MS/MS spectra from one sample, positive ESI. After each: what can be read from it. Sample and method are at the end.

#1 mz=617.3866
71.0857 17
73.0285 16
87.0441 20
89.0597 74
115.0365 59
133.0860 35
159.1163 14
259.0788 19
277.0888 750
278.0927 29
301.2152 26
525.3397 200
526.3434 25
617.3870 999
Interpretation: Unknown. Observed at 6.3 min.

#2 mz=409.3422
81.0699 11
84.0808 999 C5H10N+
85.0840 22
129.1021 31
130.0862 119 C6H12NO2+
147.1126 60 C6H15N2O2+
346.3103 87 C23H40NO+ (CH5NO2 lost)
409.3422 185 precursor
Interpretation: Likely formula C24H44N2O3 ([M+H]+, ion C24H45N2O3+). Estimated probability 0.99. Observed at 6.3 min.

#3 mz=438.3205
60.0812 245 C3H10N+
67.0545 203 C5H7+
79.0543 202 C6H7+
81.0700 344 C6H9+
85.0284 291 C4H5O2+
93.0698 272 C7H9+
95.0854 398 C7H11+
107.0854 329 C8H11+
109.1011 212 C8H13+
121.1011 395 C9H13+
135.1167 241 C10H15+
177.1637 560 C13H21+
379.2087 446
438.3224 999 precursor
Interpretation: [M+H]+ of CAR 18:3;O, C25H43NO5 (rule-based lipid annotation). Observed at 6.2 min.

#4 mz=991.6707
60.0811 44 C3H10N+
86.0964 168 C5H12N+
104.1069 991 C5H14NO+
105.1101 17
124.9997 46 C2H6O4P+
184.0732 999 C5H15NO4P+
185.0766 19
258.1096 11
313.2727 18
478.3289 65 C24H49NO6P+
496.3394 303 C24H51NO7P+
497.3427 32
Interpretation: Ion formula C48H101N2O14P2+; adduct and structure open. Class: Glycerophospholipids. Estimated probability 0.98. Observed at 6.2 min.

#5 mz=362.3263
56.0499 20 C3H6N+
57.0703 20 C4H9+
58.0655 52 C3H8N+
74.0602 36 C3H8NO+
86.0601 56 C4H8NO+
88.0757 112 C4H10NO+
104.0705 35 C4H10NO2+
132.1018 39 C6H14NO2+
162.1125 30 C7H16NO3+
166.1073 44 C6H16NO4+
270.2786 334 C17H36NO+ (C3H8O3 lost)
271.2821 25
314.3044 114 C19H40NO2+ (CH4O2 lost)
362.3265 999 precursor
Interpretation: Ion formula C20H44NO4+; adduct and structure open. Class: Organonitrogen compounds. Estimated probability 0.97. Observed at 6.3 min.

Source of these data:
Organism: Homo sapiens
Mass spectrometer: Q Exactive
Study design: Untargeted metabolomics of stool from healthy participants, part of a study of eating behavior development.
Extract: ethanol-water (9:1)
Material: stool
Method: C18 RP-UHPLC, Q Exactive, positive mode
Clinical group: healthy
Project: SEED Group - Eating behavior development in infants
Tags: Metabolomics
Repository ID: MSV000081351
